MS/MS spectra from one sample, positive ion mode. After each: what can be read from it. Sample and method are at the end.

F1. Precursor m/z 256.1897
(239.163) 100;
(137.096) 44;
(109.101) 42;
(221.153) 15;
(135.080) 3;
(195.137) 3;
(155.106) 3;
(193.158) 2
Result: Ion formula C14H26NO3+; adduct and structure open. RT 8.9 min.
Fragment ions: 239.163: C14H23O3+ (loss of NH3) | 221.153: C14H21O2+ (loss of H2O + NH3) | 137.096: C9H13O+ | 109.101: C8H13+

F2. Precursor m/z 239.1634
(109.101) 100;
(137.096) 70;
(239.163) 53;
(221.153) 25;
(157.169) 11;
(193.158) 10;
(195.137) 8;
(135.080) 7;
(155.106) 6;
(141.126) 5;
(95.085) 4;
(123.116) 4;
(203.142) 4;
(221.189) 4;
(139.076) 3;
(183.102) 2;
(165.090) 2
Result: Ion formula C14H23O3+; adduct and structure open. RT 8.9 min.
Fragment ions: 239.163: precursor | 221.153: C14H21O2+ (loss of H2O) | 203.142: C14H19O+ (loss of 2 H2O) | 195.137: C12H19O2+ (loss of C2H4O) | 193.158: C13H21O+ (loss of CH2O2) | 155.106: C9H15O2+ (loss of C5H8O) | 141.126: C9H17O+ (loss of C5H6O2) | 137.096: C9H13O+ | 135.080: C9H11O+ | 123.116: C9H15+ | 109.101: C8H13+ | 95.085: C7H11+

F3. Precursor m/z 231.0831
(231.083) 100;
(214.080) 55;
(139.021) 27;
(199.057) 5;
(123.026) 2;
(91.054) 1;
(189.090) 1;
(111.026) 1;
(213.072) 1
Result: Ion formula C14H15OS+; adduct and structure open. RT 8.9 min.
Fragment ions: 231.083: precursor | 214.080: C14H14S+• | 199.057: C13H11S+ (loss of CH4O) | 139.021: C7H7OS+ (loss of C7H8)

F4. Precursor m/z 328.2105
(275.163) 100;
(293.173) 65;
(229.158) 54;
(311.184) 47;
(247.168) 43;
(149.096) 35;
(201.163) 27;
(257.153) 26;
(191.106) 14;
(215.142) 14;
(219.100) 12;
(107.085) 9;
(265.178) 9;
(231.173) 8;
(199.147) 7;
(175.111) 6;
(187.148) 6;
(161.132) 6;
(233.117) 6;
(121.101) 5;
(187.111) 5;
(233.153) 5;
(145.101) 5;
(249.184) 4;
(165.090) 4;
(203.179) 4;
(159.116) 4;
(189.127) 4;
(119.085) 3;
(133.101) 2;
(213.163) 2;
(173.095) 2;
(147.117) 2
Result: C17H30NO5+; most likely C17H26O5 as [M+NH4]+. No structure assigned. RT 9.0 min.
Fragment ions: 311.184: C17H27O5+ (loss of NH3) | 293.173: C17H25O4+ (loss of H2O + NH3) | 275.163: C17H23O3+ (loss of 2 H2O + NH3) | 265.178: C16H25O3+ (loss of CH5NO2) | 257.153: C17H21O2+ (loss of H9NO3) | 249.184: C16H25O2+ (loss of CH5NO3) | 247.168: C16H23O2+ (loss of CH7NO3) | 233.153: C15H21O2+ (loss of C2H9NO3) | 233.117: C14H17O3+ (loss of C3H13NO2) | 231.173: C16H23O+ (loss of CH7NO4) | 229.158: C16H21O+ (loss of CH9NO4) | 215.142: C15H19O+ | 203.179: C15H23+ | 201.163: C15H21+ | 199.147: C15H19+ | 187.148: C14H19+ | 175.111: C12H15O+ | 165.090: C10H13O2+ | 161.132: C12H17+ | 159.116: C12H15+ | 149.096: C10H13O+ | 145.101: C11H13+ | 121.101: C9H13+ | 107.085: C8H11+

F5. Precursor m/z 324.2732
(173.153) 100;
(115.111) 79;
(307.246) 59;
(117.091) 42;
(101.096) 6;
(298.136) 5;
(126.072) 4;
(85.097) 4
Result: C16H38NO5+; most likely C16H34O5 as [M+NH4]+. No structure assigned. Likely class: Organooxygen compounds. RT 9.0 min.
Chance of each structure for C16H34O5 [M+NH4]+: CCCCOCC(C)OCC(C)OCC(C)OCC(C)O (0.45) | 3-[3-[3-(3-butoxypropoxy)propoxy]propoxy]propan-1-ol, CCCCOCCCOCCCOCCCOCCCO (0.16) | 2-[2-[2-(2-butoxypropoxy)propoxy]propoxy]propan-1-ol, CCCCOC(C)COC(C)COC(C)COC(C)CO (0.04) | something else (0.35)
Fragment ions: 307.246: C16H35O5+ (loss of NH3) | 173.153: C10H21O2+ | 117.091: C6H13O2+ | 115.111: C7H15O+ | 101.096: C6H13O+

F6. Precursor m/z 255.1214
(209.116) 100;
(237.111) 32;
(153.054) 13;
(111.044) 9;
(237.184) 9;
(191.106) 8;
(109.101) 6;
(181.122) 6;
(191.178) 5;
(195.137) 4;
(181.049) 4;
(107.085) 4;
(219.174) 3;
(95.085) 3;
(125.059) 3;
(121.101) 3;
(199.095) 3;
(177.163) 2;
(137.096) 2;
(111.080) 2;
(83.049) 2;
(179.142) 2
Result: Ion formula C13H19O5+; adduct and structure open. RT 9.2 min.
Fragment ions: 237.111: C13H17O4+ (loss of H2O) | 209.116: C12H17O3+ (loss of CH2O2) | 191.106: C12H15O2+ (loss of CH2O2 + H2O) | 181.122: C11H17O2+ (loss of C2H2O3) | 153.054: C8H9O3+ | 111.044: C6H7O2+ | 109.101: C8H13+

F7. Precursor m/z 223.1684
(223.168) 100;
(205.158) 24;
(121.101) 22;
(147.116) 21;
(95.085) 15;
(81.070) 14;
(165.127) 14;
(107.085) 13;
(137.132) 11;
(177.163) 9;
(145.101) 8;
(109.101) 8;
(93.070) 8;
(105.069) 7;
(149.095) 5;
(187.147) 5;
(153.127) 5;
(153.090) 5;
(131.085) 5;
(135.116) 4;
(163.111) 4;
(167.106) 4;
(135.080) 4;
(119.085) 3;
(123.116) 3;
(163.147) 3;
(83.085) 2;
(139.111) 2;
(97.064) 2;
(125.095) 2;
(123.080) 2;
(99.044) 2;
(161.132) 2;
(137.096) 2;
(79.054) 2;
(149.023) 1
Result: Ion formula C14H23O2+; adduct and structure open. RT 9.3 min.
Fragment ions: 223.168: precursor | 205.158: C14H21O+ (loss of H2O) | 187.147: C14H19+ (loss of 2 H2O) | 177.163: C13H21+ (loss of CH2O2) | 167.106: C10H15O2+ (loss of C4H8) | 165.127: C11H17O+ (loss of C3H6O) | 163.147: C12H19+ (loss of C2H4O2) | 163.111: C11H15O+ (loss of C3H8O) | 161.132: C12H17+ (loss of C2H6O2) | 153.127: C10H17O+ (loss of C4H6O) | 153.090: C9H13O2+ (loss of C5H10) | 149.095: C10H13O+ (loss of C4H10O) | 147.116: C11H15+ (loss of C3H8O2) | 145.101: C11H13+ (loss of C3H10O2) | 139.111: C9H15O+ (loss of C5H8O) | 137.132: C10H17+ (loss of C4H6O2) | 137.096: C9H13O+ (loss of C5H10O) | 135.116: C10H15+ (loss of C4H8O2) | 135.080: C9H11O+ (loss of C5H12O) | 125.095: C8H13O+ (loss of C6H10O) | 123.116: C9H15+ | 123.080: C8H11O+ | 121.101: C9H13+ | 119.085: C9H11+ | 109.101: C8H13+ | 107.085: C8H11+ | 105.069: C8H9+ | 99.044: C5H7O2+ | 97.064: C6H9O+ | 95.085: C7H11+ | 93.070: C7H9+ | 83.085: C6H11+ | 81.070: C6H9+ | 79.054: C6H7+

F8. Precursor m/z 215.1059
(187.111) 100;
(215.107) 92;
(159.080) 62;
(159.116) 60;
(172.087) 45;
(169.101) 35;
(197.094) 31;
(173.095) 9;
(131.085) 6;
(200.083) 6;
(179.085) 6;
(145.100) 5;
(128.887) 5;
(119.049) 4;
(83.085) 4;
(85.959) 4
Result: Ion formula C14H15O2+; adduct and structure open. RT 9.3 min.
Fragment ions: 215.107: precursor | 197.094: C14H13O+ (loss of H2O) | 187.111: C13H15O+ (loss of CO) | 179.085: C14H11+ (loss of 2 H2O) | 173.095: C12H13O+ (loss of C2H2O) | 172.087: C12H12O+• | 169.101: C13H13+ (loss of CH2O2) | 159.116: C12H15+ (loss of C2O2) | 159.080: C11H11O+ (loss of C3H4O) | 145.100: C11H13+ (loss of C3H2O2) | 131.085: C10H11+ (loss of C4H4O2) | 119.049: C8H7O+ (loss of C6H8O) | 83.085: C6H11+

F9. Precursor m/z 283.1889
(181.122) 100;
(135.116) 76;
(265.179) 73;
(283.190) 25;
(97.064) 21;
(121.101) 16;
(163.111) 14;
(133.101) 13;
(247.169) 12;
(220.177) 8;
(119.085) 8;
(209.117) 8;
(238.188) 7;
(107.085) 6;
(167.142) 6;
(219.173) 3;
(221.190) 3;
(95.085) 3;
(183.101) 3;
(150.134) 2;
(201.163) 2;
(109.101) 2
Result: Ion formula C16H27O4+; adduct and structure open. RT 9.4 min.
Fragment ions: 283.190: precursor | 265.179: C16H25O3+ (loss of H2O) | 247.169: C16H23O2+ (loss of 2 H2O) | 209.117: C12H17O3+ (loss of C4H10O) | 181.122: C11H17O2+ | 167.142: C11H19O+ | 163.111: C11H15O+ | 135.116: C10H15+ | 133.101: C10H13+ | 121.101: C9H13+ | 119.085: C9H11+ | 107.085: C8H11+ | 97.064: C6H9O+

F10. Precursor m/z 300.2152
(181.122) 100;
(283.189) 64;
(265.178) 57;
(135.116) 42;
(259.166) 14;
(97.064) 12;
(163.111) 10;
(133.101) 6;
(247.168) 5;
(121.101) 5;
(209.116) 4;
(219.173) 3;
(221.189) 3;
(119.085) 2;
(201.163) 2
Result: Ion formula C16H30NO4+; adduct and structure open. RT 9.4 min.
Fragment ions: 283.189: C16H27O4+ (loss of NH3) | 265.178: C16H25O3+ (loss of H2O + NH3) | 247.168: C16H23O2+ (loss of 2 H2O + NH3) | 181.122: C11H17O2+ | 163.111: C11H15O+ | 135.116: C10H15+ | 133.101: C10H13+ | 121.101: C9H13+ | 97.064: C6H9O+

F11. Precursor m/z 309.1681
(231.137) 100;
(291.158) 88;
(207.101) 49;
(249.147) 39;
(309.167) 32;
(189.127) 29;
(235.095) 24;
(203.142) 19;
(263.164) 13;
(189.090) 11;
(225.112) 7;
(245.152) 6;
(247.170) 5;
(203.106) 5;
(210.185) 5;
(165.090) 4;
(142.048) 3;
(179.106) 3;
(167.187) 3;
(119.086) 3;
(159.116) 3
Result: C17H25O5+; most likely C17H24O5 as [M+H]+. No structure assigned. RT 9.5 min.
Fragment ions: 309.167: precursor | 291.158: C17H23O4+ (loss of H2O) | 263.164: C16H23O3+ (loss of CH2O2) | 249.147: C15H21O3+ (loss of C2H4O2) | 245.152: C16H21O2+ (loss of CH2O2 + H2O) | 235.095: C13H15O4+ (loss of C4H10O) | 231.137: C15H19O2+ (loss of C2H6O3) | 225.112: C12H17O4+ (loss of C5H8O) | 207.101: C12H15O3+ | 203.142: C14H19O+ | 203.106: C13H15O2+ | 189.127: C13H17O+ | 189.090: C12H13O2+ | 165.090: C10H13O2+

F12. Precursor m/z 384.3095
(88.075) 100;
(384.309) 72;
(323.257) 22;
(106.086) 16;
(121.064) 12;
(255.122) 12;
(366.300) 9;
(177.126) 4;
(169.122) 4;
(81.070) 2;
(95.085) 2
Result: Ion formula C22H42NO4+; adduct and structure open. Likely class: Fatty Acyls. RT 9.5 min.
Fragment ions: 384.309: precursor | 366.300: C22H40NO3+ (loss of H2O) | 323.257: C20H35O3+ (loss of C2H7NO) | 121.064: C8H9O+ | 106.086: C4H12NO2+ | 88.075: C4H10NO+

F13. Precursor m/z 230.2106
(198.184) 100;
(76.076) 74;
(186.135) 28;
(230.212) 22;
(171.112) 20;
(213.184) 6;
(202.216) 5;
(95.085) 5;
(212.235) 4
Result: C13H28NO2+; most likely C13H27NO2 as [M+H]+. No structure assigned. Likely class: Fatty Acyls. RT 9.6 min.
Chance of each structure for C13H27NO2 [M+H]+: N-(2-methoxyethyl)decanamide, CCCCCCCCCC(=O)NCCOC (0.50) | something else (0.50)
Fragment ions: 230.212: precursor | 213.184: C13H25O2+ (loss of NH3) | 202.216: C12H28NO+ (loss of CO) | 198.184: C12H24NO+ (loss of CH4O) | 95.085: C7H11+ | 76.076: C3H10NO+

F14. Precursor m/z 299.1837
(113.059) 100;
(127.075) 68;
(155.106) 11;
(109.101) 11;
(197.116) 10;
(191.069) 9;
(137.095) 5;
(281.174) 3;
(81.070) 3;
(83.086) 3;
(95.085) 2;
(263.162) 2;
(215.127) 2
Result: Ion formula C16H27O5+; adduct and structure open. RT 9.7 min.
Fragment ions: 197.116: C11H17O3+ | 155.106: C9H15O2+ | 137.095: C9H13O+ | 127.075: C7H11O2+ | 113.059: C6H9O2+ | 109.101: C8H13+

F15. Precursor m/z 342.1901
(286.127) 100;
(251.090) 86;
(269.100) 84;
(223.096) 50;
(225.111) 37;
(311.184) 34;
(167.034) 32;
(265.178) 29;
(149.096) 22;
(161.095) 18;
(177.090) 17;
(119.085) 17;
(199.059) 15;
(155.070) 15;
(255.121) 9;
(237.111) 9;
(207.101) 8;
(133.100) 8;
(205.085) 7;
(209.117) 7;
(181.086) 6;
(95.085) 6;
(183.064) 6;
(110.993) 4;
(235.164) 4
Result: Ion formula C17H28NO6+; adduct and structure open. RT 9.7 min.
Fragment ions: 286.127: C13H20NO6+ (loss of C4H8) | 269.100: C13H17O6+ (loss of C4H11N) | 265.178: C16H25O3+ (loss of CH3NO3) | 255.121: C13H19O5+ (loss of C4H9NO) | 237.111: C13H17O4+ | 225.111: C12H17O4+ | 223.096: C12H15O4+ | 209.117: C12H17O3+ | 207.101: C12H15O3+ | 199.059: C9H11O5+ | 183.064: C9H11O4+ | 181.086: C10H13O3+ | 177.090: C11H13O2+ | 167.034: C8H7O4+ | 161.095: C11H13O+ | 155.070: C8H11O3+ | 149.096: C10H13O+ | 133.100: C10H13+ | 119.085: C9H11+ | 95.085: C7H11+

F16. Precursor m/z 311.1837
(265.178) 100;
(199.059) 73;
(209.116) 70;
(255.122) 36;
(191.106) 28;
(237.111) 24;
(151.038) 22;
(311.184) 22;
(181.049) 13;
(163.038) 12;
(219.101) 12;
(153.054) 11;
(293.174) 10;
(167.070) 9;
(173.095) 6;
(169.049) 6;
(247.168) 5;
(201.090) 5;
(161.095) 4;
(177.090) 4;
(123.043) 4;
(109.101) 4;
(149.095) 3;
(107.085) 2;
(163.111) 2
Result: Ion formula probably C17H27O5+. May be an in-source fragment of F15. RT 9.7 min.
Fragment ions: 311.184: precursor | 293.174: C17H25O4+ (loss of H2O) | 265.178: C16H25O3+ (loss of CH2O2) | 255.122: C13H19O5+ (loss of C4H8) | 247.168: C16H23O2+ (loss of CH2O2 + H2O) | 237.111: C13H17O4+ (loss of C4H10O) | 209.116: C12H17O3+ | 199.059: C9H11O5+ | 191.106: C12H15O2+ | 181.049: C9H9O4+ | 177.090: C11H13O2+ | 169.049: C8H9O4+ | 167.070: C9H11O3+ | 163.038: C9H7O3+ | 161.095: C11H13O+ | 153.054: C8H9O3+ | 151.038: C8H7O3+

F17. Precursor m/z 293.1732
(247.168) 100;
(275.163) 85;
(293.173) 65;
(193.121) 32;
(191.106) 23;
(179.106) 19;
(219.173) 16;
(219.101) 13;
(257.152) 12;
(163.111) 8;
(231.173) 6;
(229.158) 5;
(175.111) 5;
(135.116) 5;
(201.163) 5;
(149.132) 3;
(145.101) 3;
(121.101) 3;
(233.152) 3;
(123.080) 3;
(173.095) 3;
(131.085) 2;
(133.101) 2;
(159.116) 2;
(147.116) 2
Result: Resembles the [M+H]+ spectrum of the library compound (CC(C(=O)O)=C1CCC2(C)CCC(=O)C(C)C2C1=O, m/z 265.1434); the precursor differs by +C2H4. (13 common, 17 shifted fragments) Formula C17H24O4, [M+H]+. The formula is firmer than the structure. RT 9.8 min.
Fragment ions: 293.173: precursor | 275.163: C17H23O3+ (loss of H2O) | 257.152: C17H21O2+ (loss of 2 H2O) | 247.168: C16H23O2+ (loss of CH2O2) | 233.152: C15H21O2+ (loss of C2H4O2) | 229.158: C16H21O+ (loss of CH2O2 + H2O) | 219.173: C15H23O+ (loss of C2H2O3) | 201.163: C15H21+ (loss of C2H4O4) | 191.106: C12H15O2+ | 179.106: C11H15O2+ | 175.111: C12H15O+ | 173.095: C12H13O+ | 163.111: C11H15O+ | 159.116: C12H15+ | 149.132: C11H17+ | 147.116: C11H15+ | 145.101: C11H13+ | 135.116: C10H15+ | 133.101: C10H13+ | 131.085: C10H11+ | 123.080: C8H11O+ | 121.101: C9H13+

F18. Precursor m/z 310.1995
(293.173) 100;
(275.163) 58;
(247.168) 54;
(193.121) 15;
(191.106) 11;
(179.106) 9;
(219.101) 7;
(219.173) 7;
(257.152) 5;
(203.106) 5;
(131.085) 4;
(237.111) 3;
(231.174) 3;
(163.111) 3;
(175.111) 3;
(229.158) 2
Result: C17H28NO4+; most likely C17H24O4 as [M+NH4]+. No structure assigned. RT 9.8 min.
Fragment ions: 293.173: C17H25O4+ (loss of NH3) | 275.163: C17H23O3+ (loss of H2O + NH3) | 257.152: C17H21O2+ (loss of 2 H2O + NH3) | 247.168: C16H23O2+ (loss of CH5NO2) | 219.173: C15H23O+ (loss of C2H5NO3) | 193.121: C12H17O2+ | 191.106: C12H15O2+ | 179.106: C11H15O2+ | 131.085: C10H11+

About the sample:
Acquired on: Q Exactive
Method: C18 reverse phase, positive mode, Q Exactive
Run type: blank
Data set: Soil DOM
